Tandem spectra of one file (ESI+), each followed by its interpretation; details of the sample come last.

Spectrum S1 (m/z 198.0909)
154.0647	9	C11H8N+ (C2H4O lost)
167.0727	5	C12H9N+•
180.0799	3	C13H10N+ (H2O lost)
183.0675	36	C12H9NO+•
196.0749	33
198.0905	100	C13H12NO+ precursor
Annotation: Ion formula C13H12NO+; adduct and structure open. tR 11.1 min.

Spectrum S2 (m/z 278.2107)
92.0492	10	C6H6N+
94.0648	6	C6H8N+
106.0647	3
120.0438	100	C7H6NO+
121.0471	8
132.0804	9	C9H10N+
144.0801	11	C10H10N+
150.0907	8	C9H12NO+
242.1897	5	C17H24N+ (2 H2O lost)
260.2001	26	C17H26NO+ (H2O lost)
Annotation: Likely formula C17H27NO2 ([M+H]+, ion C17H28NO2+). Class: Organooxygen compounds. tR 12.2 min.
Possible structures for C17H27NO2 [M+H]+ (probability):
- 15% CCCCCCCC(O)C(C)C(=O)c1ccccc1N (in silico)
- 85% other

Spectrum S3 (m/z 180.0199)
89.0383	4
114.0338	7
117.0569	100	C8H7N+•
122.9996	11	C7H4Cl+ (C2H3NO lost)
124.9968	5
150.0101	11	C8H5ClN+ (CH2O lost)
152.0260	20	C8H7ClN+ (CO lost)
178.0054	31
180.0207	26	C9H7ClNO+ precursor
Annotation: Likely formula C9H6ClNO ([M+H]+, ion C9H7ClNO+). Class: Indoles and derivatives. tR 6.6 min.
Possible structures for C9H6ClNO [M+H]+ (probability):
- 13% 5-Chloroindole-3-carboxaldehyde, O=Cc1c[nH]c2ccc(Cl)cc12
- 8% 6-chloro-1H-indole-3-carbaldehyde, O=Cc1c[nH]c2cc(Cl)ccc12
- 4% 4-chloro-1H-indole-3-carbaldehyde, O=Cc1c[nH]c2cccc(Cl)c12
- 3% 2-chloro-1H-indole-3-carbaldehyde, O=Cc1c(Cl)[nH]c2ccccc12
- 72% other

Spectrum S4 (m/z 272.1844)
74.0597	9
84.0441	6	C4H6NO+
93.0695	4	C7H9+
102.0545	100	C4H8NO2+
135.1164	10	C10H15+
153.1268	9	C10H17O+
173.0830	18
184.0758	3
254.1747	8	C14H24NO3+ (H2O lost)
256.1695	13
Annotation: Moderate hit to 3-hydroxy-C10-homoserine lactone, CCCCCCCC(O)CC(=O)NC1CCOC1=O; C14H25NO4 as [M+H]+. The formula is firmer than the structure. Class: Organic acids and derivatives / Carboxylic acids and derivatives. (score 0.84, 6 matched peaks). tR 7.6 min.

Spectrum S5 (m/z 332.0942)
130.0650	16	C9H8N+
180.0678	32	C12H8N2+•
188.0258	5	C11H7ClN+
215.0367	100	C12H8ClN2+
217.0340	24
332.0948	96	C20H15ClN3+ precursor
Annotation: Likely formula C20H14ClN3 ([M+H]+, ion C20H15ClN3+). tR 8.0 min.
Possible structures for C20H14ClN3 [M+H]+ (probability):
- 9% Clc1ccc2c(c1)[nH]c1c(Cc3c[nH]c4ccccc34)nccc12 (in silico)
- 9% Clc1ccc2[nH]c3c(Cc4c[nH]c5ccccc45)nccc3c2c1 (in silico)
- 3% 5-chloro-3-[4-(1H-indol-3-yl)-1H-pyrrol-3-yl]-1H-indole, Clc1ccc2[nH]cc(-c3c[nH]cc3-c3c[nH]c4ccccc34)c2c1
- 79% other

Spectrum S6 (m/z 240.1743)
106.0649	5	C7H8N+
130.0651	3	C9H8N+
144.0805	7	C10H10N+ (C7H12 lost)
157.0874	8	C11H11N+•
168.0799	17	C12H10N+ (C5H12 lost)
182.0959	18	C13H12N+ (C4H10 lost)
184.1117	11	C13H14N+ (C4H8 lost)
240.1744	100	C17H22N+ precursor
Annotation: Ion formula C17H22N+; adduct and structure open. tR 11.6 min.

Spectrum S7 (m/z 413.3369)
70.0649	32	C4H8N+
107.0853	5	C8H11+
115.0865	56	C5H11N2O+
119.0853	100	C9H11+
135.0805	8	C9H11O+
395.3268	19	C23H43N2O3+ (H2O lost)
413.3385	53	C23H45N2O4+ precursor
Annotation: Likely formula C23H44N2O4 ([M+H]+, ion C23H45N2O4+). tR 10.7 min.

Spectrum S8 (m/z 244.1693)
92.0494	16	C6H6N+
106.0648	4	C7H8N+
120.0441	100	C7H6NO+
121.0475	7
130.0652	10	C9H8N+
132.0806	5	C9H10N+
144.0804	4	C10H10N+
146.0599	11	C9H8NO+ (C7H14 lost)
226.1589	14	C16H20N+ (H2O lost)
244.1694	35	C16H22NO+ precursor
Annotation: Ion formula C16H22NO+; adduct and structure open. tR 10.9 min.

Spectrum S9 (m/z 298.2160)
144.0798	4	C10H10N+
173.0831	41	C11H11NO+•
186.0907	7	C12H12NO+
198.0907	5	C13H12NO+
200.1058	2	C13H14NO+ (C7H14 lost)
298.2159	100	C20H28NO+ precursor
Annotation: Likely formula C20H27NO ([M+H]+, ion C20H28NO+). tR 11.8 min.
Possible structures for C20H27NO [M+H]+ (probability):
- 12% 2-[(E)-dec-1-enyl]-1-methylquinolin-4-one, CCCCCCCCC=Cc1cc(=O)c2ccccc2n1C
- 7% 3-ethyl-2-non-1-enyl-1H-quinolin-4-one, CCCCCCCC=Cc1[nH]c2ccccc2c(=O)c1CC
- 5% 2-dec-2-enyl-3-methyl-1H-quinolin-4-one, CCCCCCCC=CCc1[nH]c2ccccc2c(=O)c1C (in silico)
- 76% other

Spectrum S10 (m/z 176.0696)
77.0382	2	C6H5+ (C4H5NO2 lost)
103.0537	24	C8H7+ (C2H3NO2 lost)
120.0437	7	C7H6NO+ (C3H4O lost)
130.0645	37	C9H8N+ (CH2O2 lost)
140.0493	5	C10H6N+ (2 H2O lost)
158.0592	12	C10H8NO+ (H2O lost)
176.0700	100	C10H10NO2+ precursor
Annotation: Likely formula C10H9NO2 ([M+H]+, ion C10H10NO2+). Class: Quinolines and derivatives. tR 4.5 min.
Possible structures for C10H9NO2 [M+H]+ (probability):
- 35% 4-hydroxy-3-methyl-1H-quinolin-2-one, Cc1c(O)c2ccccc2[nH]c1=O
- 3% 7-hydroxy-8-methyl-1H-quinolin-2-one, Cc1c(O)ccc2ccc(=O)[nH]c12
- 62% other

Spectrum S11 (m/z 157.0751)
77.0383	4	C6H5+ (C4H4N2 lost)
103.0535	13	C8H7+ (C2H2N2 lost)
130.0646	94	C9H8N+ (HCN lost)
157.0755	100	C10H9N2+ precursor
Annotation: Likely formula C10H8N2 ([M+H]+, ion C10H9N2+). tR 5.0 min.
Possible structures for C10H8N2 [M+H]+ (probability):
- 30% 4,4'-Bipyridine, c1cc(-c2ccncc2)ccn1
- 8% 6-(isocyanomethyl)-1H-indole, [C-]#[N+]Cc1ccc2cc[nH]c2c1
- 3% 5-(isocyanomethyl)-1H-indole, [C-]#[N+]Cc1ccc2[nH]ccc2c1
- 59% other

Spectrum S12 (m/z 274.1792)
144.0803	7	C10H10N+
173.0830	67	C11H11NO+•
174.0885	15
184.0751	14
186.0907	7	C12H12NO+ (C5H12O lost)
198.0911	9
212.1067	2
256.1693	73	C17H22NO+ (H2O lost)
257.1726	14
274.1795	100	C17H24NO2+ precursor
Annotation: Likely formula C17H23NO2 ([M+H]+, ion C17H24NO2+). Class: Quinolines and derivatives. tR 7.5 min.
Possible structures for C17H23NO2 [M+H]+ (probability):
- 10% Cc1c(CCCCCCCO)[nH]c2ccccc2c1=O (in silico)
- 3% Cc1c(CCCCCC(C)O)[nH]c2ccccc2c1=O (in silico)
- 87% other

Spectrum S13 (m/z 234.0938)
130.0645	17	C9H8N+
144.0801	12	C10H10N+ (C3H6OS lost)
158.0594	9	C10H8NO+ (C3H8S lost)
173.0826	28	C11H11NO+•
176.0697	3
186.0907	100	C12H12NO+ (CH4S lost)
234.0937	94	C13H16NOS+ precursor
Annotation: Likely formula C13H15NOS ([M+H]+, ion C13H16NOS+). Class: Quinolines and derivatives. tR 5.6 min.
Possible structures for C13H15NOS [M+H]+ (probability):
- 8% CSCCc1cc(=O)c2ccccc2n1C (in silico)
- 4% CSCCc1nc2ccccc2c(O)c1C (in silico)
- 88% other

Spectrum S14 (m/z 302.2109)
144.0803	4	C10H10N+
173.0829	67	C11H11NO+•
184.0748	10
186.0908	9	C12H12NO+
198.0903	7
200.1057	4
284.2004	100	C19H26NO+ (H2O lost)
302.2107	98	C19H28NO2+ precursor
Annotation: Likely formula C19H27NO2 ([M+H]+, ion C19H28NO2+). Class: Quinolines and derivatives. tR 9.3 min.
Possible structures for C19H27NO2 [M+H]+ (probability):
- 26% CCCCCCCCCc1c(C)c(O)c2ccccc2[n+]1[O-]
- 4% Cc1c(CCCCCCCCCO)[nH]c2ccccc2c1=O (in silico)
- 70% other

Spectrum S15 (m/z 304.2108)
74.0595	42	C3H8NO+
88.0391	16	C3H6NO2+
102.0545	68	C4H8NO2+
116.0704	37	C5H10NO2+
134.0807	100	C5H12NO3+
254.1744	20	C14H24NO3+ (CH6O2 lost)
268.1901	24	C15H26NO3+ (2 H2O lost)
272.1851	15	C14H26NO4+ (CH4O lost)
286.2010	91	C15H28NO4+ (H2O lost)
304.2115	29	C15H30NO5+ precursor
Annotation: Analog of 3-hydroxypentanoyl homoserine (CCC(O)CC(=O)NC(CCO)C(=O)O); mass difference +84.0939, +C6H12. Ion C15H30NO5+, neutral C15H29NO5. Treat the relationship as a lead only. tR 7.6 min.

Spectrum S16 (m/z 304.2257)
92.0492	11	C6H6N+
94.0648	10	C6H8N+
120.0440	100	C7H6NO+
121.0472	8
132.0804	14	C9H10N+
144.0802	7	C10H10N+
150.0909	10	C9H12NO+
160.0753	15	C10H10NO+
268.2057	12	C19H26N+ (2 H2O lost)
286.2164	31	C19H28NO+ (H2O lost)
Annotation: Ion formula C19H30NO2+; adduct and structure open. Class: Organooxygen compounds. tR 13.1 min.

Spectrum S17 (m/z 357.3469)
69.0699	4	C5H9+
83.0855	3	C6H11+
86.0963	51	C5H12N+
87.0998	3
103.1231	3	C5H15N2+
112.0754	5	C6H10NO+
129.1022	3	C6H13N2O+
322.3103	4	C21H40NO+ (H2O + NH3 lost)
339.3365	5
357.3472	100	C21H45N2O2+ precursor
Annotation: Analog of 3-hydroxytetradecanoyl cadaverine (CCCCCCCCCCCC(O)CC(=O)NCCCCCN); mass difference +28.0313, +C2H4. So [M+H]+ of C21H44N2O2. Most simply C2H4 more (chain two carbons longer, or two methyls), position undetermined. The link is tentative. tR 10.7 min.

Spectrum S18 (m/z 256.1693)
144.0806	11	C10H10N+
166.0050	17
173.0831	71	C11H11NO+•
176.0130	12
177.0210	8
184.0751	16	C12H10NO+ (C5H12 lost)
186.0910	8	C12H12NO+ (C5H10 lost)
198.0909	11	C13H12NO+ (C4H10 lost)
211.9897	7
256.1691	100	C17H22NO+ precursor
Annotation: Ion formula C17H22NO+; adduct and structure open. Class: Quinolines and derivatives. tR 10.3 min.

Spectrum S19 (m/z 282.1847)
144.0807	6	C10H10N+
173.0832	22	C11H11NO+•
174.0878	3
184.0755	8	C12H10NO+ (C7H14 lost)
186.0912	3	C12H12NO+ (C7H12 lost)
197.0832	15	C13H11NO+•
210.0912	8	C14H12NO+ (C5H12 lost)
224.1067	12	C15H14NO+ (C4H10 lost)
238.1232	4	C16H16NO+ (C3H8 lost)
282.1851	100	C19H24NO+ precursor
Annotation: Formula only (level 4): C19H23NO, [M+H]+. tR 10.6 min.

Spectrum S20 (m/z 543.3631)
74.0598	4	C3H8NO+
102.0545	100	C4H8NO2+
135.1162	7	C10H15+
153.1268	8	C10H17O+
254.1751	12	C14H24NO3+
272.1851	90	C14H26NO4+
Annotation: Ion formula C28H51N2O8+; adduct and structure open. Class: Carboxylic acids and derivatives. tR 7.8 min.

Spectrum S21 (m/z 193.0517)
103.0539	5	C8H7+ (C2H3ClN2 lost)
117.0571	4
130.0648	100	C9H8N+ (CH2ClN lost)
140.0497	5
157.0755	83	C10H9N2+ (HCl lost)
193.0522	35	C10H10ClN2+ precursor
Annotation: Likely formula C10H9ClN2 ([M+H]+, ion C10H10ClN2+). tR 5.1 min.

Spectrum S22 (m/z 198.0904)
154.0644	10	C11H8N+ (C2H4O lost)
167.0727	4
170.0955	3	C12H12N+ (CO lost)
183.0671	43	C12H9NO+•
196.0749	29
198.0903	100	C13H12NO+ precursor
Annotation: Ion formula C13H12NO+; adduct and structure open. tR 9.3 min.

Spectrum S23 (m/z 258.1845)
92.0493	15	C6H6N+
106.0648	16	C7H8N+
120.0439	100	C7H6NO+
130.0649	21	C9H8N+
144.0804	20	C10H10N+
160.0753	36	C10H10NO+ (C7H14 lost)
173.0831	15	C11H11NO+•
240.1741	33	C17H22N+ (H2O lost)
256.1690	19
258.1848	97	C17H24NO+ precursor
Annotation: Ion formula C17H24NO+; adduct and structure open. tR 11.6 min.

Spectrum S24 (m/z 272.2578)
83.0852	5	C6H11+
159.0680	7
173.0831	18
186.0909	4
226.2528	100	C15H32N+ (CH2O2 lost)
270.1846	6
Annotation: Likely formula C16H33NO2 ([M+H]+, ion C16H34NO2+). Class: Carboxylic acids and derivatives. tR 10.8 min.
Possible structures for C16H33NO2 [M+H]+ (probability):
- 52% 2-aminohexadecanoic acid, CCCCCCCCCCCCCCC(N)C(=O)O
- 48% other

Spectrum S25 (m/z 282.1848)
107.0855	2	C8H11+
144.0807	5	C10H10N+
173.0831	41	C11H11NO+•
184.0750	9	C12H10NO+ (C7H14 lost)
186.0913	5	C12H12NO+ (C7H12 lost)
198.0912	14	C13H12NO+ (C6H12 lost)
210.0916	2	C14H12NO+ (C5H12 lost)
212.1066	6	C14H14NO+ (C5H10 lost)
226.1213	2	C15H16NO+ (C4H8 lost)
282.1846	100	C19H24NO+ precursor
Annotation: Likely formula C19H23NO ([M+H]+, ion C19H24NO+). Class: Quinolines and derivatives. tR 10.2 min.
Possible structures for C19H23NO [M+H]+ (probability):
- 13% 3-methyl-2-[(1E,3E)-nona-1,3-dienyl]-1H-quinolin-4-one, CCCCCC=CC=Cc1[nH]c2ccccc2c(=O)c1C
- 6% 2-[(2E)-3,7-dimethylocta-2,6-dienyl]-1H-quinolin-4-one, CC(C)=CCCC(C)=CCc1cc(=O)c2ccccc2[nH]1
- 5% CCC=CCCC1CCc2cc(=O)c3ccccc3n2C1
- 3% CCC=CCC=CCCc1cc(=O)c2ccccc2n1C (in silico)
- 73% other

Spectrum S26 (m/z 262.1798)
92.0492	14	C6H6N+
106.0650	5	C7H8N+
118.0649	5	C8H8N+
120.0442	100	C7H6NO+
121.0473	8
130.0650	7	C9H8N+
146.0598	8	C9H8NO+
156.0807	4
226.1588	9	C16H20N+ (2 H2O lost)
244.1693	28	C16H22NO+ (H2O lost)
Annotation: Ion formula C16H24NO2+; adduct and structure open. tR 10.9 min.

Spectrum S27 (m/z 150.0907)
90.0466	4
105.0698	10	C8H9+ (CH3NO lost)
117.0570	100	C8H7N+•
132.0804	73	C9H10N+ (H2O lost)
150.0910	23	C9H12NO+ precursor
Annotation: Likely formula C9H11NO ([M+H]+, ion C9H12NO+). tR 11.7 min.
Possible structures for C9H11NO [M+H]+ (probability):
- 21% Cathinone, CC(N)C(=O)c1ccccc1
- 5% 2-amino-1-(4-methylphenyl)ethanone, Cc1ccc(C(=O)CN)cc1
- 4% 2-(methylamino)-1-phenylethanone, CNCC(=O)c1ccccc1
- 70% other

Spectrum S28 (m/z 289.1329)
116.0494	1
144.0444	6	C9H6NO+
162.0548	2
232.0993	1
246.1142	10	C17H14N2+•
261.1001	2	C17H13N2O+ (C2H4 lost)
274.1091	21	C18H14N2O+•
289.1329	100	C19H17N2O+ precursor
Annotation: Likely formula C19H16N2O ([M+H]+, ion C19H17N2O+). tR 7.0 min.

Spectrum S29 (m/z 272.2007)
159.0678	25	C10H9NO+•
160.0725	4
172.0756	12	C11H10NO+ from *CCc1cc(=O)c2ccccc2[nH]1
173.0820	4	C11H11NO+•
186.0913	1	C12H12NO+ from *CCCc1cc(=O)c2ccccc2[nH]1
270.1852	1
272.2016	100	C18H26NO+ precursor
Annotation: Level 2: 2-Nonylquinolin-4(1h)-One | C18H25NO | [M+H]+ | CCCCCCCCCc1cc(=O)c2ccccc2[nH]1. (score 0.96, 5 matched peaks). tR 10.5 min.

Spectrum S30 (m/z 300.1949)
144.0803	3
173.0829	26	C11H11NO+•
174.0873	5
184.0750	11	C12H10NO+
186.0905	4	C12H12NO+
197.0826	30	C13H11NO+•
210.0909	16
224.1062	16
282.1847	100	C19H24NO+ (H2O lost)
300.1951	54	C19H26NO2+ precursor
Annotation: Likely formula C19H25NO2 ([M+H]+, ion C19H26NO2+). Class: Quinolines and derivatives. tR 7.8 min.
Possible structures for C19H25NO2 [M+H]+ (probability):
- 6% 2-[(E)-1-hydroxynon-2-enyl]-3-methyl-1H-quinolin-4-one, CCCCCCC=CC(O)c1[nH]c2ccccc2c(=O)c1C
- 6% CCCCCC(O)C=CCc1[nH]c2ccccc2c(=O)c1C (in silico)
- 88% other

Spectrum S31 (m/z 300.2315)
144.0805	1	C10H10N+
173.0832	18	C11H11NO+•
174.0876	3
186.0909	6	C12H12NO+
200.1066	1	C13H14NO+
300.2328	100	C20H30NO+ precursor
Annotation: Likely formula C20H29NO ([M+H]+, ion C20H30NO+). tR 12.4 min.
Possible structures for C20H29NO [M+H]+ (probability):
- 14% 1-methyl-2-n-decylquinolin-4(1h)-one, CCCCCCCCCCc1cc(=O)c2ccccc2n1C
- 86% other

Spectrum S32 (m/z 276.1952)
92.0492	12	C6H6N+
94.0649	9	C6H8N+
120.0440	100	C7H6NO+
121.0472	8
130.0647	11	C9H8N+
132.0803	14	C9H10N+
150.0910	10	C9H12NO+
160.0753	15	C10H10NO+
240.1743	15	C17H22N+ (2 H2O lost)
258.1848	30	C17H24NO+ (H2O lost)
Annotation: Likely formula C17H25NO2 ([M+H]+, ion C17H26NO2+). tR 11.7 min.

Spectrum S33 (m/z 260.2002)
92.0490	16	C6H6N+
106.0644	12	C7H8N+
120.0440	100	C7H6NO+
121.0477	7
132.0807	4
144.0804	27	C10H10N+
158.0961	8	C11H12N+
242.1903	17	C17H24N+ (H2O lost)
258.1837	10
260.2005	74	C17H26NO+ precursor
Annotation: Ion formula C17H26NO+; adduct and structure open. tR 12.2 min.

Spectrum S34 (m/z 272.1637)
130.0647	27	C9H8N+
173.0832	30	C11H11NO+•
197.0829	40	C13H11NO+•
224.1062	15	C15H14NO+ (C2H8O lost)
232.0991	26
254.1535	100	C17H20NO+ (H2O lost)
256.1001	25
272.1644	73	C17H22NO2+ precursor
Annotation: Likely formula C17H21NO2 ([M+H]+, ion C17H22NO2+). tR 6.3 min.

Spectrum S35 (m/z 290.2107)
92.0492	11	C6H6N+
106.0649	4	C7H8N+
118.0651	5	C8H8N+
120.0442	100	C7H6NO+
121.0474	8
130.0649	7	C9H8N+
146.0598	9	C9H8NO+
156.0807	4
254.1902	9	C18H24N+ (2 H2O lost)
272.2008	32	C18H26NO+ (H2O lost)
Annotation: Likely formula C18H27NO2 ([M+H]+, ion C18H28NO2+). tR 12.6 min.

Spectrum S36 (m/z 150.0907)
89.0380	4
105.0697	10	C8H9+ (CH3NO lost)
117.0571	100	C8H7N+•
132.0805	66	C9H10N+ (H2O lost)
150.0907	17	C9H12NO+ precursor
Annotation: Likely formula C9H11NO ([M+H]+, ion C9H12NO+). tR 6.7 min.
Possible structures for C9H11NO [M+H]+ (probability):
- 36% Cathinone, CC(N)C(=O)c1ccccc1
- 5% 2-amino-1-(4-methylphenyl)ethanone, Cc1ccc(C(=O)CN)cc1
- 4% 2-(methylamino)-1-phenylethanone, CNCC(=O)c1ccccc1
- 55% other

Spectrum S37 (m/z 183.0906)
70.0650	4
115.0538	20	C9H7+ (C3H4N2 lost)
168.0680	5	C11H8N2+•
183.0916	100	C12H11N2+ precursor
Annotation: Likely formula C12H10N2 ([M+H]+, ion C12H11N2+). tR 4.0 min.
Possible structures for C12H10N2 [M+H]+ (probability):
- 44% Harman, Cc1nccc2c1[nH]c1ccccc12
- 11% Marinoquinoline A, Cc1nc2ccccc2c2cc[nH]c12
- 5% Marinoquinoline J, Cn1cc2nccc-2c2ccccc21
- 40% other

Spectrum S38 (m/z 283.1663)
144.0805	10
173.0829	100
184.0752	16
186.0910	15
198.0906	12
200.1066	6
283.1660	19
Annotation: Unassigned. tR 12.0 min.

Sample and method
Organism or sample type: Burkholderia ambifaria
Instrument: impact II
Preparation in this study: Culture extracts by ethyl acetate or SPE, LC-MS/MS on a Bruker impact II QTOF, centroided mzXML, feature-based molecular networking with MZmine 2.
Strain: HI4274
Medium: LB
Extract: ethyl acetate
Time: 48 h
Study: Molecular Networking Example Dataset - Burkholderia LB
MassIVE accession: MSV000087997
